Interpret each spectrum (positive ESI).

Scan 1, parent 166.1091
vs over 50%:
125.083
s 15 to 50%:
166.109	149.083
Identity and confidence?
Ion formula C7H12N5+; adduct and structure open. (p = 1.00). Retention time: 0.0 min.
Assigned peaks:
- 125.083 C5H9N4+ (loss of C2H3N)
- 149.083 C7H9N4+ (loss of NH3)
- 166.109 C7H12N5+ (precursor)

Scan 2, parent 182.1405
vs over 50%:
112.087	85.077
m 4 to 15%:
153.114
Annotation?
C8H16N5+; most likely C8H15N5 as [M+H]+. No structure assigned. (p = 0.93). Retention time: 0.1 min.
Assigned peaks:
- 85.077 C4H9N2+ (loss of C4H7N3)
- 112.087 C5H10N3+ (loss of C3H6N2)
- 153.114 C7H13N4+ (loss of CH3N)
Possible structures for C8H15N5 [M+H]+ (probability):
- C1CNC(CNCC2=NCCN2)=N1 0.24
- something else 0.76

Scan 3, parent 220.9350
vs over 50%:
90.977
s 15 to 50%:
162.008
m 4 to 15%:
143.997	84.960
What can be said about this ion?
No annotation. Retention time: 2.0 min.

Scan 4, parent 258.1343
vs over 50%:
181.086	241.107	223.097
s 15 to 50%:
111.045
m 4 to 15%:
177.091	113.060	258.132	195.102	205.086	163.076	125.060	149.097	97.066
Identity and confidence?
Ion formula C12H20NO5+; adduct and structure open. (p = 1.00). Retention time: 3.1 min.
Assigned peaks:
- 97.066 C6H9O+ (loss of C6H11NO4)
- 111.045 C6H7O2+ (loss of C6H13NO3)
- 113.060 C6H9O2+ (loss of C6H11NO3)
- 125.060 C7H9O2+ (loss of C5H11NO3)
- 149.097 C10H13O+ (loss of C2H7NO4)
- 163.076 C10H11O2+ (loss of C2H9NO3)
- 177.091 C11H13O2+ (loss of CH7NO3)
- 181.086 C10H13O3+ (loss of C2H7NO2)
- 195.102 C11H15O3+ (loss of CH5NO2)
- 205.086 C12H13O3+ (loss of 2 H2O + NH3)
- 223.097 C12H15O4+ (loss of H2O + NH3)
- 241.107 C12H17O5+ (loss of NH3)
- 258.132 C12H20NO5+ (precursor)

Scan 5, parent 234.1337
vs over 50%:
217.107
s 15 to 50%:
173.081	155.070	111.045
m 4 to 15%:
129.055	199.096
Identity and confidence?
Ion formula C10H20NO5+; adduct and structure open. (p = 1.00). Retention time: 3.8 min.
Assigned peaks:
- 111.045 C6H7O2+ (loss of C4H13NO3)
- 129.055 C6H9O3+ (loss of C4H11NO2)
- 155.070 C8H11O3+ (loss of C2H9NO2)
- 173.081 C8H13O4+ (loss of C2H7NO)
- 199.096 C10H15O4+ (loss of H2O + NH3)
- 217.107 C10H17O5+ (loss of NH3)

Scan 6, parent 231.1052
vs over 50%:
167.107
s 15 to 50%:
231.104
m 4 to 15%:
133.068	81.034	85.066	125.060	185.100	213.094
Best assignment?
Best ion formula, uncertain: C11H19O3S+. (p = 0.83). Retention time: 4.3 min.
Assigned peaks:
- 81.034 C5H5O+ (loss of C6H14O2S)
- 85.066 C5H9O+ (loss of C6H10O2S)
- 125.060 C7H9O2+ (loss of C4H10OS)
- 133.068 C6H13OS+ (loss of C5H6O2)
- 167.107 C10H15O2+ (loss of CH4OS)
- 185.100 C10H17OS+ (loss of CH2O2)
- 213.094 C11H17O2S+ (loss of H2O)
- 231.104 C11H19O3S+ (precursor)

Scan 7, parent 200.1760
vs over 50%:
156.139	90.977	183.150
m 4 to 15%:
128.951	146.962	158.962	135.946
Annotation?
Ion formula C10H22N3O+; adduct and structure open. (p = 0.97). Retention time: 4.6 min.
Assigned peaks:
- 156.139 C9H18NO+ (loss of CH4N2)
- 183.150 C10H19N2O+ (loss of NH3)

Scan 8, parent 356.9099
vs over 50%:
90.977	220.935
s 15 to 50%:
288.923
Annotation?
No annotation. Retention time: 6.4 min.

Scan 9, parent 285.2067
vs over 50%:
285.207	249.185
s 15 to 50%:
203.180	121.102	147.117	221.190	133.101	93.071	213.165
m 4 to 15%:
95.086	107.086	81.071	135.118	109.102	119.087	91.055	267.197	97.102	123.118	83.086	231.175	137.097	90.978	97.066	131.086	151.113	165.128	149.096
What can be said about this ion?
Ion formula C16H29O4+; adduct and structure open. (p = 1.00). Retention time: 8.4 min.
Assigned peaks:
- 81.071 C6H9+
- 83.086 C6H11+
- 91.055 C7H7+ (loss of C9H22O4)
- 93.071 C7H9+ (loss of C9H20O4)
- 95.086 C7H11+ (loss of C9H18O4)
- 97.066 C6H9O+ (loss of C10H20O3)
- 97.102 C7H13+ (loss of C9H16O4)
- 107.086 C8H11+ (loss of C8H18O4)
- 109.102 C8H13+ (loss of C8H16O4)
- 119.087 C9H11+ (loss of C7H18O4)
- 121.102 C9H13+ (loss of C7H16O4)
- 123.118 C9H15+ (loss of C7H14O4)
- 131.086 C10H11+ (loss of C6H18O4)
- 133.101 C10H13+ (loss of C6H16O4)
- 135.118 C10H15+ (loss of C6H14O4)
- 137.097 C9H13O+ (loss of C7H16O3)
- 147.117 C11H15+ (loss of C5H14O4)
- 149.096 C10H13O+ (loss of C6H16O3)
- 151.113 C10H15O+ (loss of C6H14O3)
- 165.128 C11H17O+ (loss of C5H12O3)
- 203.180 C15H23+ (loss of CH6O4)
- 213.165 C16H21+ (loss of H8O4)
- 231.175 C16H23O+ (loss of 3 H2O)
- 249.185 C16H25O2+ (loss of 2 H2O)
- 267.197 C16H27O3+ (loss of H2O)
- 285.207 C16H29O4+ (precursor)

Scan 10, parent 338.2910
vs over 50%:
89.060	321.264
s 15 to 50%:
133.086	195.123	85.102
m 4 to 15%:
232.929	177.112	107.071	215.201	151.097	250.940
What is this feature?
C17H40NO5+; most likely C17H36O5 as [M+NH4]+. No structure assigned. (p = 1.00). Retention time: 8.7 min.
Assigned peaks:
- 85.102 C6H13+
- 107.071 C4H11O3+
- 151.097 C6H15O4+ (loss of C11H25NO)
- 195.123 C8H19O5+ (loss of C9H21N)
- 321.264 C17H37O5+ (loss of NH3)
Possible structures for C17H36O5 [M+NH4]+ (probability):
- 2-[2-[2-(2-nonoxyethoxy)ethoxy]ethoxy]ethanol, CCCCCCCCCOCCOCCOCCOCCO 0.34
- 2-[2-[2-[2-(7-methyloctoxy)ethoxy]ethoxy]ethoxy]ethanol, CC(C)CCCCCCOCCOCCOCCOCCO 0.06
- something else 0.60

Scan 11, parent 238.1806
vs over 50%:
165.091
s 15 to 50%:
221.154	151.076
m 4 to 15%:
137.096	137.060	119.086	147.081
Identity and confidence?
Ion formula C14H24NO2+; adduct and structure open. (p = 1.00). Retention time: 9.1 min.
Assigned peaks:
- 119.086 C9H11+ (loss of C5H13NO2)
- 137.060 C8H9O2+ (loss of C6H15N)
- 137.096 C9H13O+ (loss of C5H11NO)
- 151.076 C9H11O2+ (loss of C5H13N)
- 165.091 C10H13O2+ (loss of C4H11N)
- 221.154 C14H21O2+ (loss of NH3)

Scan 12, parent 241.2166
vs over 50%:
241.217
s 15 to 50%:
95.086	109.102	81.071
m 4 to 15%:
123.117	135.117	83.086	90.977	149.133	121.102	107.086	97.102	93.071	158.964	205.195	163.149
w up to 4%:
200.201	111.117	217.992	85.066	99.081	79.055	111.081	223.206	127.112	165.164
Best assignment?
Ion formula C15H29O2+; adduct and structure open. (p = 1.00). Retention time: 9.2 min.
Assigned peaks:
- 79.055 C6H7+ (loss of C9H22O2)
- 81.071 C6H9+ (loss of C9H20O2)
- 83.086 C6H11+ (loss of C9H18O2)
- 85.066 C5H9O+ (loss of C10H20O)
- 93.071 C7H9+ (loss of C8H20O2)
- 95.086 C7H11+ (loss of C8H18O2)
- 97.102 C7H13+ (loss of C8H16O2)
- 99.081 C6H11O+ (loss of C9H18O)
- 107.086 C8H11+ (loss of C7H18O2)
- 109.102 C8H13+ (loss of C7H16O2)
- 111.081 C7H11O+ (loss of C8H18O)
- 111.117 C8H15+ (loss of C7H14O2)
- 121.102 C9H13+ (loss of C6H16O2)
- 123.117 C9H15+ (loss of C6H14O2)
- 127.112 C8H15O+ (loss of C7H14O)
- 163.149 C12H19+ (loss of C3H10O2)
- 165.164 C12H21+ (loss of C3H8O2)
- 205.195 C15H25+ (loss of 2 H2O)
- 223.206 C15H27O+ (loss of H2O)
- 241.217 C15H29O2+ (precursor)

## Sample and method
Source: Mus musculus
MS platform: Q Exactive
Study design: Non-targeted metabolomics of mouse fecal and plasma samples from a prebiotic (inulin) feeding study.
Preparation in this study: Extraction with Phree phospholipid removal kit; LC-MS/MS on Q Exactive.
Extract: Phree phospholipid removal kit
Treatment: inulin prebiotic
Material: plasma
Project: Plasma and Fecal Samples
